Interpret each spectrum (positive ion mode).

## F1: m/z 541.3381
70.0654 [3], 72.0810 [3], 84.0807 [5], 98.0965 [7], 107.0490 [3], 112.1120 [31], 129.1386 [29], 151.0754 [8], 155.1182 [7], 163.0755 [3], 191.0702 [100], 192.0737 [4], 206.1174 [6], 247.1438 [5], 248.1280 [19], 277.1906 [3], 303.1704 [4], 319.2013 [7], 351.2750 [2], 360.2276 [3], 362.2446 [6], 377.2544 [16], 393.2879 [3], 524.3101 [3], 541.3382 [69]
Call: Ion C30H45N4O5+, likely [M+H]+ of C30H44N4O5; structure open. Observed at 154 s.
Assigned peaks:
- 84.0807: C5H10N+
- 98.0965: C6H12N+
- 112.1120: C7H14N+
- 129.1386: C7H17N2+
- 151.0754: C9H11O2+
- 155.1182: C8H15N2O+
- 191.0702: C11H11O3+
- 206.1174: C12H16NO2+
- 247.1438: C14H19N2O2+
- 248.1280: C14H18NO3+
- 319.2013: C18H27N2O3+
- 362.2446: C20H32N3O3+
- 377.2544: C20H33N4O3+
- 541.3382: precursor

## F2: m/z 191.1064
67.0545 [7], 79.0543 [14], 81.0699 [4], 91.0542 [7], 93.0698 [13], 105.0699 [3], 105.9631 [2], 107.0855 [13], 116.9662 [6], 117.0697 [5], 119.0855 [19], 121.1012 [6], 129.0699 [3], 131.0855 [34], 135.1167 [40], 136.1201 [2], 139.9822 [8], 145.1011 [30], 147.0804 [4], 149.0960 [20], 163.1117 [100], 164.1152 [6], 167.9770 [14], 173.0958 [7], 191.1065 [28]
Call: Ion formula C12H15O2+; adduct and structure open. Observed at 161 s.
Assigned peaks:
- 67.0545: C5H7+
- 79.0543: C6H7+
- 81.0699: C6H9+
- 91.0542: C7H7+
- 93.0698: C7H9+ (C5H6O2 lost)
- 107.0855: C8H11+ (C4H4O2 lost)
- 117.0697: C9H9+ (C3H6O2 lost)
- 119.0855: C9H11+ (C3H4O2 lost)
- 121.1012: C9H13+ (C3H2O2 lost)
- 131.0855: C10H11+ (C2H4O2 lost)
- 135.1167: C10H15+ (C2O2 lost)
- 145.1011: C11H13+ (CH2O2 lost)
- 149.0960: C10H13O+ (C2H2O lost)
- 163.1117: C11H15O+ (CO lost)
- 173.0958: C12H13O+ (H2O lost)
- 191.1065: precursor

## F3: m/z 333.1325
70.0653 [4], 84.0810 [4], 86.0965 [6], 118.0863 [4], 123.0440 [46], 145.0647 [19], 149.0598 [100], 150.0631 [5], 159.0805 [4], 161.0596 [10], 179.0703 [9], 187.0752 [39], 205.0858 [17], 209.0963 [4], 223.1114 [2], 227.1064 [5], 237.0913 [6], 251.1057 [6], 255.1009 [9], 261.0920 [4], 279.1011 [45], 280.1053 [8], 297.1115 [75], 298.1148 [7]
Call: Ion formula C18H21O6+; adduct and structure open. Observed at 161 s.
Assigned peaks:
- 123.0440: C7H7O2+
- 145.0647: C10H9O+
- 149.0598: C9H9O2+
- 161.0596: C10H9O2+
- 179.0703: C10H11O3+
- 187.0752: C12H11O2+
- 205.0858: C12H13O3+
- 209.0963: C15H13O+
- 227.1064: C15H15O2+
- 237.0913: C16H13O2+ (C2H8O4 lost)
- 251.1057: C17H15O2+ (CH6O4 lost)
- 255.1009: C16H15O3+ (C2H6O3 lost)
- 279.1011: C18H15O3+ (3 H2O lost)
- 297.1115: C18H17O4+ (2 H2O lost)

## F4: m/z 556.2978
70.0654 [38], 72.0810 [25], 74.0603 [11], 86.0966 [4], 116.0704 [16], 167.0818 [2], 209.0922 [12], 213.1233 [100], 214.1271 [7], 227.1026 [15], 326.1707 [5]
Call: Ion C25H42N5O9+, likely [M+H]+ of C25H41N5O9; structure open. Observed at 163 s.
Assigned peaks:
- 70.0654: C4H8N+
- 72.0810: C4H10N+
- 74.0603: C3H8NO+
- 116.0704: C5H10NO2+
- 209.0922: C10H13N2O3+
- 213.1233: C10H17N2O3+
- 227.1026: C10H15N2O4+
- 326.1707: C15H24N3O5+
Candidates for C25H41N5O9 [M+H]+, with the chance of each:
- CC(=O)NC(C(=O)NC(C(=O)NC(C(=O)N1CCCC1C(=O)N1CCCC1C(=O)O)C(C)C)C(C)O)C(C)O (in silico): 0.20
- something else: 0.80

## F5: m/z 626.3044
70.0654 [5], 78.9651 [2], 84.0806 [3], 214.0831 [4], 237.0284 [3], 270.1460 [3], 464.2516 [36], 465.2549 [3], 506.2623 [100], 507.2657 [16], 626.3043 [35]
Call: Unassigned. Observed at 166 s.

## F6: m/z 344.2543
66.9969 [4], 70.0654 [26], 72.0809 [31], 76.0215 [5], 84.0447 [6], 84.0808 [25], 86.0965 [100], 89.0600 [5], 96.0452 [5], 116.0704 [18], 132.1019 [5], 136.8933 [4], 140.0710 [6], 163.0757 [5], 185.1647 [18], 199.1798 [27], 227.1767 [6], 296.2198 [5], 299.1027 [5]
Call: Ion C17H34N3O4+, likely [M+H]+ of C17H33N3O4; structure open. Observed at 169 s.
Assigned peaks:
- 70.0654: C4H8N+
- 72.0809: C4H10N+
- 84.0447: C4H6NO+
- 84.0808: C5H10N+
- 86.0965: C5H12N+
- 96.0452: C5H6NO+
- 116.0704: C5H10NO2+
- 132.1019: C6H14NO2+
- 140.0710: C7H10NO2+
- 163.0757: C10H11O2+
- 185.1647: C10H21N2O+
- 199.1798: C11H23N2O+

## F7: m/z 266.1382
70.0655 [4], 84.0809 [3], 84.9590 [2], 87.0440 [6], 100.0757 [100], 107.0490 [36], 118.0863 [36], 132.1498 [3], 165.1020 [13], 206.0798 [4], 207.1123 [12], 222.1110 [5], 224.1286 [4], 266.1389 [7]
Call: Ion formula C14H20NO4+; adduct and structure open. Observed at 172 s.
Assigned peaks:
- 87.0440: C4H7O2+
- 100.0757: C5H10NO+
- 107.0490: C7H7O+
- 118.0863: C5H12NO2+
- 266.1389: precursor

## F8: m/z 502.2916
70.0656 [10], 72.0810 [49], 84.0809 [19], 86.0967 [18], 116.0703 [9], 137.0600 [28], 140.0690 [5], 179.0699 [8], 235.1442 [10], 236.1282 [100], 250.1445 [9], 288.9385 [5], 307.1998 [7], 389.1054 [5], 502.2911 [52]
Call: Ion C27H40N3O6+, likely [M+H]+ of C27H39N3O6; structure open. Observed at 178 s.
Assigned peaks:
- 70.0656: C4H8N+
- 72.0810: C4H10N+
- 84.0809: C5H10N+
- 86.0967: C5H12N+
- 116.0703: C5H10NO2+
- 137.0600: C8H9O2+
- 179.0699: C10H11O3+
- 235.1442: C13H19N2O2+
- 236.1282: C13H18NO3+
- 250.1445: C14H20NO3+
- 502.2911: precursor
Candidates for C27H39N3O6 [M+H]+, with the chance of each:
- COc1cc(CCC(=O)NCCCCNCCCNC(=O)CCc2ccc(O)c(OC)c2)ccc1O (in silico): 0.16
- COc1ccc(CCC(=O)NCCCCNCCCNC(=O)CCc2ccc(OC)c(O)c2)cc1O (in silico): 0.03
- something else: 0.81

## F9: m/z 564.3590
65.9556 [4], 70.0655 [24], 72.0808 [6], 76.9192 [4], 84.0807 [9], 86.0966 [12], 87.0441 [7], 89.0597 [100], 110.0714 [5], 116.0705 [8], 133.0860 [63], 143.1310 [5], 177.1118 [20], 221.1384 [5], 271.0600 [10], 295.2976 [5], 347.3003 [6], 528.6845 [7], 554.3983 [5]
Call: Ion formula C24H54NO13+; adduct and structure open. Observed at 180 s.
Assigned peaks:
- 87.0441: C4H7O2+
- 89.0597: C4H9O2+
- 133.0860: C6H13O3+
- 177.1118: C8H17O4+
- 221.1384: C10H21O5+

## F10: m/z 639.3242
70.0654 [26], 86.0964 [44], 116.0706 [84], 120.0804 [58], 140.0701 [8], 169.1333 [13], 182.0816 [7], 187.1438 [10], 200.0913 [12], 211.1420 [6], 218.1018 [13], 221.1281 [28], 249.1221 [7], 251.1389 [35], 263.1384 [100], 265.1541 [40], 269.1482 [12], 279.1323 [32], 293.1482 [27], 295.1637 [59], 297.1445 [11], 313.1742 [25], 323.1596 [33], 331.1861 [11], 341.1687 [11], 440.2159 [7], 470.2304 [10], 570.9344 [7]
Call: Ion C30H47N4O11+, likely [M+H]+ of C30H46N4O11; structure open. Observed at 181 s.
Assigned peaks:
- 70.0654: C4H8N+
- 86.0964: C5H12N+
- 116.0706: C5H10NO2+
- 120.0804: C8H10N+
- 140.0701: C7H10NO2+
- 169.1333: C9H17N2O+
- 182.0816: C9H12NO3+
- 187.1438: C9H19N2O2+
- 200.0913: C9H14NO4+
- 218.1018: C9H16NO5+
- 221.1281: C12H17N2O2+
- 251.1389: C13H19N2O3+
- 263.1384: C14H19N2O3+
- 265.1541: C14H21N2O3+
- 297.1445: C14H21N2O5+
- 323.1596: C16H23N2O5+
- 331.1861: C15H27N2O6+
- 470.2304: C27H34O7+•
Candidates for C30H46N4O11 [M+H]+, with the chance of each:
- CC(C)CC(NC(=O)C(NCC(=O)C(O)C(O)C(O)CO)C(C)O)C(=O)NC(Cc1ccccc1)C(=O)N1CCCC1C(=O)O (in silico): 0.18
- something else: 0.82

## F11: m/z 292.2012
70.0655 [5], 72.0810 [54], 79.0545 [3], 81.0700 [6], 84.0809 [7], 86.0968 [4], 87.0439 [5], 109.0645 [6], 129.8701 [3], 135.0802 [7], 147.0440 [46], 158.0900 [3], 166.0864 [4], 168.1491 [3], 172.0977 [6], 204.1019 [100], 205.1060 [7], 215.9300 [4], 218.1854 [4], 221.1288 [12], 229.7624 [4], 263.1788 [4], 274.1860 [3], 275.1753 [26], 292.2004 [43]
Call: Ion formula C16H26N3O2+; adduct and structure open. Observed at 184 s.
Assigned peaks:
- 70.0655: C4H8N+
- 72.0810: C4H10N+
- 81.0700: C6H9+
- 84.0809: C5H10N+
- 87.0439: C4H7O2+
- 109.0645: C7H9O+
- 135.0802: C9H11O+
- 147.0440: C9H7O2+
- 204.1019: C12H14NO2+ (C4H12N2 lost)
- 221.1288: C12H17N2O2+ (C4H9N lost)
- 275.1753: C16H23N2O2+ (NH3 lost)
- 292.2004: precursor

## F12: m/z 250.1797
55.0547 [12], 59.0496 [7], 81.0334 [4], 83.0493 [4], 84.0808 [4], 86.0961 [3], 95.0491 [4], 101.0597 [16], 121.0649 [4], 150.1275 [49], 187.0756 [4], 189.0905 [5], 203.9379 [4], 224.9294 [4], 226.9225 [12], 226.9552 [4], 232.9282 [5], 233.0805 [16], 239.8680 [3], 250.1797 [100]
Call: Ion formula C15H24NO2+; adduct and structure open. Observed at 185 s.
Assigned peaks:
- 55.0547: C4H7+
- 59.0496: C3H7O+
- 81.0334: C5H5O+
- 83.0493: C5H7O+
- 84.0808: C5H10N+
- 86.0961: C5H12N+
- 95.0491: C6H7O+
- 101.0597: C5H9O2+
- 121.0649: C8H9O+
- 150.1275: C10H16N+
- 250.1797: precursor

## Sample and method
Organism: Mus musculus
Mass spectrometer: Q Exactive
Preparation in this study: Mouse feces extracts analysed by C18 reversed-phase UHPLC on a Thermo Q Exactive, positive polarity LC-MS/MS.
Sample: material: feces; medium: normal chow diet; genotype: wild type
Dataset: SEED - Fpr1
